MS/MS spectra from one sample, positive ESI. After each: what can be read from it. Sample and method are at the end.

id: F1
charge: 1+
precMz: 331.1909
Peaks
81.070; 16 <C6H9+>
83.086; 15 <C6H11+>
95.086; 14 <C7H11+>
97.101; 44 <C7H13+>
105.070; 13 <C8H9+>
107.086; 32 <C8H11+>
119.086; 15 <C9H11+>
125.096; 67 <C8H13O+>
133.101; 14 <C10H13+ loss of C10H14O4>
135.081; 15 <C9H11O+ loss of C11H16O3>
151.076; 21 <C9H11O2+ loss of C11H16O2>
159.118; 14 <C12H15+ loss of C8H12O4>
171.102; 14 <C9H15O3+ loss of C11H12O>
171.117; 14 <C13H15+ loss of C7H12O4>
183.117; 15 <C14H15+ loss of C6H12O4>
189.112; 95 <C9H17O4+ loss of C11H10>
229.123; 16 <C15H17O2+ loss of C5H10O2>
271.134; 13 <C17H19O3+ loss of C3H8O>
271.170; 14 <C18H23O2+ loss of C2H4O2>
285.186; 20 <C19H25O2+ loss of CH2O2>
313.181; 32 <C20H25O3+ loss of H2O>
331.191; 100 <C20H27O4+ precursor>
ID: Ion formula C20H27O4+; adduct and structure open. Estimated probability 1.00. Eluted at 8.9 min.

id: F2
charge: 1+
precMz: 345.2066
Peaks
105.070; 13 <C8H9+>
107.086; 6 <C8H11+>
119.086; 7 <C9H11+>
121.101; 8 <C9H13+>
123.081; 7 <C8H11O+>
133.065; 7 <C9H9O+>
133.101; 6 <C10H13+>
137.096; 10 <C9H13O+>
161.097; 7 <C11H13O+ loss of C10H16O3>
165.091; 100 <C10H13O2+ loss of C11H16O2>
211.112; 7 <C15H15O+ loss of C6H14O3>
215.107; 6 <C14H15O2+ loss of C7H14O2>
229.123; 6 <C15H17O2+ loss of C6H12O2>
253.159; 7 <C18H21O+ loss of C3H8O3>
257.117; 8 <C16H17O3+ loss of C5H12O>
285.192; 6
295.169; 6 <C20H23O2+ loss of CH6O2>
309.184; 6
313.180; 7 <C20H25O3+ loss of CH4O>
327.159; 6
327.195; 10 <C21H27O3+ loss of H2O>
345.207; 92 <C21H29O4+ precursor>
ID: Ion formula C21H29O4+; adduct and structure open. Estimated probability 1.00. Eluted at 8.9 min.

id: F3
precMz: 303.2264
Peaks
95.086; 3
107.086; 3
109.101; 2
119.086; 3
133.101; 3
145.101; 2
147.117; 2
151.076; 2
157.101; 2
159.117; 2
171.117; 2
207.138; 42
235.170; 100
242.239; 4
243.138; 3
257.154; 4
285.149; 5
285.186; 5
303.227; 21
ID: Not annotated. Eluted at 8.9 min.

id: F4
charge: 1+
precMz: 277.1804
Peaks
81.070; 13 <C6H9+ loss of C11H16O3>
107.086; 14 <C8H11+ loss of C9H14O3>
109.065; 12 <C7H9O+ loss of C10H16O2>
119.086; 16 <C9H11+ loss of C8H14O3>
123.081; 13 <C8H11O+ loss of C9H14O2>
133.101; 13 <C10H13+ loss of C7H12O3>
157.101; 17 <C12H13+ loss of C5H12O3>
159.117; 13 <C12H15+ loss of C5H10O3>
161.096; 15 <C11H13O+ loss of C6H12O2>
171.117; 15 <C13H15+ loss of C4H10O3>
175.112; 14 <C12H15O+ loss of C5H10O2>
179.107; 13 <C11H15O2+ loss of C6H10O>
189.127; 13 <C13H17O+ loss of C4H8O2>
199.112; 16 <C14H15O+ loss of C3H10O2>
203.107; 17 <C13H15O2+ loss of C4H10O>
217.123; 25 <C14H17O2+ loss of C3H8O>
231.138; 13 <C15H19O2+ loss of C2H6O>
235.170; 79 <C15H23O2+ loss of C2H2O>
245.117; 13
259.133; 18
259.170; 20 <C17H23O2+ loss of H2O>
277.180; 100 <C17H25O3+ precursor>
ID: Ion formula C17H25O3+; adduct and structure open. Estimated probability 0.99. Eluted at 8.9 min.

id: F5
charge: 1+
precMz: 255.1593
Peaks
125.023; 24 <C6H5O3+ loss of C8H18O>
125.096; 5 <C8H13O+ loss of C6H10O3>
137.096; 3
143.034; 14 <C6H7O4+ loss of C8H16>
153.091; 11 <C9H13O2+ loss of C5H10O2>
159.117; 2
167.143; 7 <C11H19O+ loss of C3H4O3>
181.086; 73 <C10H13O3+ loss of C4H10O>
199.097; 100 <C10H15O4+ loss of C4H8>
209.154; 4 <C13H21O2+ loss of CH2O2>
237.149; 7 <C14H21O3+ loss of H2O>
255.159; 22 <C14H23O4+ precursor>
ID: Ion formula C14H23O4+; adduct and structure open. Estimated probability 0.99. Eluted at 9.0 min.

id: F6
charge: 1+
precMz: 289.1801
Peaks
93.070; 6 <C7H9+ loss of C11H16O3>
107.086; 5 <C8H11+ loss of C10H14O3>
109.065; 8 <C7H9O+ loss of C11H16O2>
121.065; 5 <C8H9O+ loss of C10H16O2>
121.101; 15 <C9H13+ loss of C9H12O3>
145.101; 5 <C11H13+ loss of C7H12O3>
147.081; 6 <C10H11O+ loss of C8H14O2>
149.060; 81 <C9H9O2+ loss of C9H16O>
149.096; 14 <C10H13O+ loss of C8H12O2>
151.076; 10 <C9H11O2+ loss of C9H14O>
173.096; 6 <C12H13O+ loss of C6H12O2>
177.091; 11 <C11H13O2+ loss of C7H12O>
187.112; 6 <C13H15O+ loss of C5H10O2>
189.128; 10 <C13H17O+ loss of C5H8O2>
191.107; 25 <C12H15O2+ loss of C6H10O>
192.115; 8
211.133; 4 <C12H19O3+ loss of C6H6>
213.128; 6 <C15H17O+ loss of C3H8O2>
229.123; 4 <C15H17O2+ loss of C3H8O>
229.159; 9 <C16H21O+ loss of C2H4O2>
271.170; 57 <C18H23O2+ loss of H2O>
289.180; 100 <C18H25O3+ precursor>
ID: Ion formula C18H25O3+; adduct and structure open. Estimated probability 1.00. Eluted at 9.0 min.

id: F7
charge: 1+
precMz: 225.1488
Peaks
81.070; 15 <C6H9+ loss of C7H12O3>
91.054; 17 <C7H7+ loss of C6H14O3>
93.070; 9 <C7H9+ loss of C6H12O3>
95.086; 10 <C7H11+ loss of C6H10O3>
99.081; 9 <C6H11O+ loss of C7H10O2>
105.070; 21 <C8H9+ loss of C5H12O3>
107.086; 12 <C8H11+ loss of C5H10O3>
109.065; 21 <C7H9O+ loss of C6H12O2>
119.086; 14 <C9H11+ loss of C4H10O3>
121.101; 10 <C9H13+ loss of C4H8O3>
123.081; 9 <C8H11O+ loss of C5H10O2>
123.117; 11 <C9H15+ loss of C4H6O3>
133.101; 39 <C10H13+ loss of C3H8O3>
147.117; 56 <C11H15+ loss of C2H6O3>
151.076; 7 <C9H11O2+ loss of C4H10O>
151.112; 8 <C10H15O+ loss of C3H6O2>
165.091; 9 <C10H13O2+ loss of C3H8O>
165.128; 26 <C11H17O+ loss of C2H4O2>
175.112; 8 <C12H15O+ loss of CH6O2>
193.123; 18 <C12H17O2+ loss of CH4O>
207.138; 9 <C13H19O2+ loss of H2O>
225.149; 100 <C13H21O3+ precursor>
ID: Ion C13H21O3+, likely [M+H]+ of C13H20O3; structure open. Estimated probability 0.93. Eluted at 9.0 min.
Ranked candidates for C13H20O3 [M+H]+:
  0.21 Methyl jasmonate, CCC=CCC1C(=O)CCC1CC(=O)OC
  0.79 none of these

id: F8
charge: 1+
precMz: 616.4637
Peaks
97.065; 3
99.081; 6 <C6H11O+>
101.096; 6 <C6H13O+>
115.076; 19 <C6H11O2+>
117.091; 100 <C6H13O2+>
157.123; 4
175.133; 45 <C9H19O3+>
233.175; 16 <C12H25O4+>
291.217; 4 <C15H31O5+>
ID: [M+NH4]+ of C30H62O11: PPG (10), CC(O)COC(C)COC(C)COC(C)COC(C)COC(C)COC(C)COC(C)COC(C)COC(C)CO, or an isomer much like it. Likely class: Organooxygen compounds. Estimated probability 0.95. Eluted at 9.0 min.
Ranked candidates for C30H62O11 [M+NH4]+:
  0.48 PPG (10), CC(O)COC(C)COC(C)COC(C)COC(C)COC(C)COC(C)COC(C)COC(C)COC(C)CO
  0.10 CC(O)COC(C)COC(C)COC(C)COC(C)COCC(C)OCC(C)OCC(C)OCC(C)OCC(C)O
  0.42 none of these

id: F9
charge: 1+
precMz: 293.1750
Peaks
81.070; 45 <C6H9+>
93.070; 20 <C7H9+>
95.086; 100 <C7H11+ loss of C10H14O4>
107.086; 23 <C8H11+ loss of C9H14O4>
109.101; 30 <C8H13+ loss of C9H12O4>
119.086; 23 <C9H11+ loss of C8H14O4>
133.101; 20 <C10H13+ loss of C7H12O4>
145.101; 26 <C11H13+ loss of C6H12O4>
149.096; 35 <C10H13O+ loss of C7H12O3>
159.117; 26 <C12H15+ loss of C5H10O4>
173.096; 25 <C12H13O+ loss of C5H12O3>
173.133; 22 <C13H17+ loss of C4H8O4>
177.091; 21 <C11H13O2+ loss of C6H12O2>
215.143; 30 <C15H19O+ loss of C2H6O3>
229.159; 25 <C16H21O+ loss of CH2O2 + H2O>
233.154; 33 <C15H21O2+ loss of C2H4O2>
237.112; 20 <C13H17O4+ loss of C4H8>
247.169; 33 <C16H23O2+ loss of CH2O2>
261.149; 27 <C16H21O3+ loss of CH4O>
275.165; 54 <C17H23O3+ loss of H2O>
275.199; 21
293.174; 69 <C17H25O4+ precursor>
ID: Ion formula C17H25O4+; adduct and structure open. Estimated probability 1.00. Eluted at 9.0 min.

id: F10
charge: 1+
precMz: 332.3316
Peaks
91.054; 45 <C7H7+>
95.086; 1
107.086; 1
119.086; 1
151.112; 1
171.057; 2
240.269; 25 <C16H34N+ loss of C7H8>
269.154; 1
272.174; 1
297.150; 1
297.186; 2
314.182; 1
315.160; 2
332.332; 100 <C23H42N+ precursor>
ID: [M]+ of C23H42N: Benzyl-dimethyl-tetradecylammonium, CCCCCCCCCCCCCC[N+](C)(C)Cc1ccccc1, or an isomer much like it. Likely class: Benzene and substituted derivatives. Estimated probability 0.94. Eluted at 9.1 min.
Ranked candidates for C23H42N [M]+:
  0.94 Benzyl-dimethyl-tetradecylammonium, CCCCCCCCCCCCCC[N+](C)(C)Cc1ccccc1
  0.06 none of these

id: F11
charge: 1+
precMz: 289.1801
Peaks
81.070; 14 <C6H9+>
95.086; 23 <C7H11+ loss of C11H14O3>
107.086; 15 <C8H11+ loss of C10H14O3>
109.065; 16 <C7H9O+ loss of C11H16O2>
109.101; 17 <C8H13+ loss of C10H12O3>
119.086; 15 <C9H11+ loss of C9H14O3>
121.101; 16 <C9H13+ loss of C9H12O3>
145.102; 16 <C11H13+ loss of C7H12O3>
149.060; 24 <C9H9O2+ loss of C9H16O>
151.076; 37 <C9H11O2+ loss of C9H14O>
159.117; 14 <C12H15+ loss of C6H10O3>
171.117; 14 <C13H15+ loss of C5H10O3>
187.112; 16 <C13H15O+ loss of C5H10O2>
189.091; 17 <C12H13O2+ loss of C6H12O>
211.149; 15 <C16H19+ loss of C2H6O3>
215.107; 15 <C14H15O2+ loss of C4H10O>
229.121; 19
229.158; 17 <C16H21O+ loss of C2H4O2>
243.175; 16 <C17H23O+ loss of CH2O2>
271.134; 14
271.170; 51 <C18H23O2+ loss of H2O>
289.180; 100 <C18H25O3+ precursor>
ID: Ion formula C18H25O3+; adduct and structure open. Estimated probability 1.00. Eluted at 9.1 min.

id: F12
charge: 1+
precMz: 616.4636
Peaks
87.044; 2
97.065; 3
99.081; 7 <C6H11O+>
101.096; 6 <C6H13O+>
115.076; 23 <C6H11O2+>
117.091; 100 <C6H13O2+>
157.123; 4
159.138; 2
175.133; 46 <C9H19O3+>
233.175; 18 <C12H25O4+>
291.217; 4
ID: [M+NH4]+ of C30H62O11: PPG (10), CC(O)COC(C)COC(C)COC(C)COC(C)COC(C)COC(C)COC(C)COC(C)COC(C)CO, or an isomer much like it. Likely class: Organooxygen compounds. Estimated probability 0.95. Eluted at 9.1 min.
Ranked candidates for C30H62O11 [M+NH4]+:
  0.48 PPG (10), CC(O)COC(C)COC(C)COC(C)COC(C)COC(C)COC(C)COC(C)COC(C)COC(C)CO
  0.10 CC(O)COC(C)COC(C)COC(C)COC(C)COCC(C)OCC(C)OCC(C)OCC(C)OCC(C)O
  0.42 none of these

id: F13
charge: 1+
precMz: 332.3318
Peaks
91.054; 48 <C7H7+>
240.199; 1
240.269; 26 <C16H34N+ loss of C7H8>
332.332; 100 <C23H42N+ precursor>
ID: [M]+ of C23H42N: Benzyl-dimethyl-tetradecylammonium, CCCCCCCCCCCCCC[N+](C)(C)Cc1ccccc1, or an isomer much like it. Likely class: Benzene and substituted derivatives. Estimated probability 0.98. Eluted at 9.2 min.
Ranked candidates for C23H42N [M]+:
  0.98 Benzyl-dimethyl-tetradecylammonium, CCCCCCCCCCCCCC[N+](C)(C)Cc1ccccc1
  0.02 none of these

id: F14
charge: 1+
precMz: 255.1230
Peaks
109.101; 3
111.044; 9 <C6H7O2+ loss of C7H12O3>
121.101; 3
125.060; 3
153.055; 14 <C8H9O3+ loss of C5H10O2>
163.112; 2
181.050; 4 <C9H9O4+ loss of C4H10O>
181.122; 6 <C11H17O2+ loss of C2H2O3>
191.107; 8 <C12H15O2+ loss of CH2O2 + H2O>
191.180; 3
209.117; 100 <C12H17O3+ loss of CH2O2>
219.175; 2
237.112; 32 <C13H17O4+ loss of H2O>
237.185; 5
255.122; 2 <C13H19O5+ precursor>
ID: Ion formula C13H19O5+; adduct and structure open. Estimated probability 1.00. Eluted at 9.2 min.

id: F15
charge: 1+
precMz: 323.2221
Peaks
79.054; 18 <C6H7+>
81.070; 25 <C6H9+>
91.054; 34 <C7H7+>
93.070; 25 <C7H9+>
95.086; 18 <C7H11+>
99.081; 12 <C6H11O+>
105.070; 33 <C8H9+>
107.086; 20 <C8H11+>
119.086; 36 <C9H11+>
121.101; 47 <C9H13+>
131.086; 30 <C10H11+ loss of C9H20O4>
133.101; 100 <C10H13+ loss of C9H18O4>
135.117; 32 <C10H15+ loss of C9H16O4>
145.101; 28 <C11H13+ loss of C8H18O4>
147.117; 67 <C11H15+ loss of C8H16O4>
157.101; 18 <C12H13+ loss of C7H18O4>
171.117; 29 <C13H15+ loss of C6H16O4>
189.164; 12 <C14H21+ loss of C5H10O4>
203.180; 21 <C15H23+ loss of C4H8O4>
213.164; 80 <C16H21+ loss of C3H10O4>
231.175; 90 <C16H23O+ loss of C3H8O3>
323.222; 49 <C19H31O4+ precursor>
ID: Ion formula C19H31O4+; adduct and structure open. Estimated probability 1.00. Eluted at 9.3 min.

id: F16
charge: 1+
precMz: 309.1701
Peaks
81.070; 11 <C6H9+>
93.070; 11 <C7H9+>
95.086; 16 <C7H11+>
105.070; 9 <C8H9+>
107.086; 13 <C8H11+>
109.065; 9 <C7H9O+>
109.101; 10 <C8H13+>
119.086; 10 <C9H11+ loss of C8H14O5>
121.102; 11 <C9H13+ loss of C8H12O5>
123.081; 10 <C8H11O+ loss of C9H14O4>
133.101; 11 <C10H13+ loss of C7H12O5>
137.096; 9 <C9H13O+ loss of C8H12O4>
147.117; 9 <C11H15+ loss of C6H10O5>
175.112; 9 <C12H15O+ loss of C5H10O4>
207.102; 22 <C12H15O3+ loss of C5H10O2>
217.123; 10 <C14H17O2+ loss of C3H8O3>
231.138; 11 <C15H19O2+ loss of C2H6O3>
263.165; 94 <C16H23O3+ loss of CH2O2>
277.144; 9 <C16H21O4+ loss of CH4O>
291.160; 100 <C17H23O4+ loss of H2O>
291.196; 17
309.172; 44 <C17H25O5+ precursor>
ID: Ion C17H25O5+, likely [M+H]+ of C17H24O5; structure open. Estimated probability 0.87. Eluted at 9.3 min.

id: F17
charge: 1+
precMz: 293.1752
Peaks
81.070; 3
95.086; 4 <C7H11+ loss of C10H14O4>
107.086; 3 <C8H11+ loss of C9H14O4>
109.101; 2
119.086; 3 <C9H11+ loss of C8H14O4>
121.101; 3 <C9H13+ loss of C8H12O4>
145.101; 3 <C11H13+ loss of C6H12O4>
149.096; 3 <C10H13O+ loss of C7H12O3>
159.117; 2 <C12H15+ loss of C5H10O4>
173.133; 2
177.091; 2 <C11H13O2+ loss of C6H12O2>
191.107; 3 <C12H15O2+ loss of C5H10O2>
209.118; 4 <C12H17O3+ loss of C5H8O>
219.103; 2
219.139; 7 <C14H19O2+ loss of C3H6O2>
219.174; 9 <C15H23O+ loss of C2H2O3>
233.154; 4 <C15H21O2+ loss of C2H4O2>
237.112; 6 <C13H17O4+ loss of C4H8>
247.170; 26 <C16H23O2+ loss of CH2O2>
261.149; 3
275.165; 100 <C17H23O3+ loss of H2O>
293.175; 43 <C17H25O4+ precursor>
ID: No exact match. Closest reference: Terrecyclic Acid, C=C1C(=O)CC2C3CCC(C(=O)O)C12CC3(C)C ([M+H]+ 249.1485), shifted by +44.0262 (+C2H4O). 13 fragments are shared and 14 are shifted. That gives C17H24O4 ([M+H]+). The formula is firmer than the structure. Eluted at 9.3 min.

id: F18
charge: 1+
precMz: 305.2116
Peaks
105.070; 5 <C8H9+>
107.086; 57 <C8H11+ loss of C11H18O3>
119.086; 6 <C9H11+ loss of C10H18O3>
121.101; 9 <C9H13+ loss of C10H16O3>
133.101; 6 <C10H13+ loss of C9H16O3>
145.101; 5 <C11H13+ loss of C8H16O3>
149.096; 5
151.076; 6 <C9H11O2+ loss of C10H18O>
157.101; 5 <C12H13+ loss of C7H16O3>
159.117; 6 <C12H15+ loss of C7H14O3>
161.096; 5 <C11H13O+ loss of C8H16O2>
171.117; 7 <C13H15+ loss of C6H14O3>
185.133; 5 <C14H17+ loss of C5H12O3>
187.112; 7
189.128; 5 <C13H17O+ loss of C6H12O2>
207.138; 6 <C13H19O2+ loss of C6H10O>
213.128; 5
231.138; 15 <C15H19O2+ loss of C4H10O>
269.190; 10 <C19H25O+ loss of 2 H2O>
287.168; 5
287.201; 100 <C19H27O2+ loss of H2O>
305.211; 6 <C19H29O3+ precursor>
ID: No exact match. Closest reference: parthenolide, C=C1C(=O)OC2C1CCC(C)=CCCC1(C)OC21 ([M+H]+ 249.1485), shifted by +56.0626 (+C4H8). (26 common, 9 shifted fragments) That gives C19H28O3 ([M+H]+). Treat the relationship as a lead only. Eluted at 9.3 min.

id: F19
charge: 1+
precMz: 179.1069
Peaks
81.070; 5 <C6H9+ loss of C5H6O2>
91.054; 5 <C7H7+ loss of C4H8O2>
93.070; 4 <C7H9+ loss of C4H6O2>
95.049; 4 <C6H7O+ loss of C5H8O>
95.086; 15 <C7H11+ loss of C4H4O2>
97.065; 3 <C6H9O+ loss of C5H6O>
105.070; 10 <C8H9+ loss of C3H6O2>
107.086; 4 <C8H11+ loss of C3H4O2>
109.065; 7 <C7H9O+ loss of C4H6O>
109.101; 9 <C8H13+ loss of C3H2O2>
119.086; 15 <C9H11+ loss of C2H4O2>
121.101; 7 <C9H13+ loss of C2H2O2>
123.081; 7 <C8H11O+ loss of C3H4O>
133.101; 22 <C10H13+ loss of CH2O2>
135.081; 3 <C9H11O+ loss of C2H4O>
137.060; 9 <C8H9O2+ loss of C3H6>
137.096; 65 <C9H13O+ loss of C2H2O>
143.086; 5 <C11H11+ loss of 2 H2O>
151.076; 5 <C9H11O2+ loss of C2H4>
161.096; 39 <C11H13O+ loss of H2O>
161.133; 9
179.107; 100 <C11H15O2+ precursor>
ID: Ion C11H15O2+, likely [M+H]+ of C11H14O2; structure open. Likely class: Organooxygen compounds. Estimated probability 0.82. Eluted at 9.4 min.
Ranked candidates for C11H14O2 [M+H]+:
  0.16 3-acetyl-2,4,4-trimethylcyclohexa-2,5-dien-1-one, CC(=O)C1=C(C)C(=O)C=CC1(C)C
  0.10 2,6-dimethyl-6-(2-oxopropyl)cyclohexa-2,4-dien-1-one, CC(=O)CC1(C)C=CC=C(C)C1=O
  0.07 5-acetyl-4,6,6-trimethylcyclohexa-2,4-dien-1-one, CC(=O)C1=C(C)C=CC(=O)C1(C)C
  0.67 none of these

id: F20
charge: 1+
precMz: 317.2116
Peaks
81.070; 52 <C6H9+>
91.054; 28 <C7H7+>
93.070; 33 <C7H9+>
95.049; 28 <C6H7O+>
95.086; 51 <C7H11+>
105.070; 40 <C8H9+>
107.086; 55 <C8H11+>
109.101; 81 <C8H13+>
119.086; 66 <C9H11+ loss of C11H18O3>
133.101; 43 <C10H13+ loss of C10H16O3>
137.096; 68 <C9H13O+ loss of C11H16O2>
145.101; 34 <C11H13+ loss of C9H16O3>
149.096; 31 <C10H13O+ loss of C10H16O2>
151.076; 40 <C9H11O2+ loss of C11H18O>
157.101; 27 <C12H13+ loss of C8H16O3>
159.117; 29 <C12H15+ loss of C8H14O3>
171.117; 30 <C13H15+ loss of C7H14O3>
189.128; 34 <C13H17O+ loss of C7H12O2>
271.170; 32
299.165; 41
299.202; 53 <C20H27O2+ loss of H2O>
317.212; 100 <C20H29O3+ precursor>
ID: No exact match. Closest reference: FA 18:4;O ([M+H-H2O]+ 275.2006), shifted by +42.0106 (+C2H2O). 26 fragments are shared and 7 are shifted. Ion formula C20H29O3+. Treat the relationship as a lead only. Eluted at 9.5 min.

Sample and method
Source given for the study: environmental samples
Acquired on: Q Exactive
Sample: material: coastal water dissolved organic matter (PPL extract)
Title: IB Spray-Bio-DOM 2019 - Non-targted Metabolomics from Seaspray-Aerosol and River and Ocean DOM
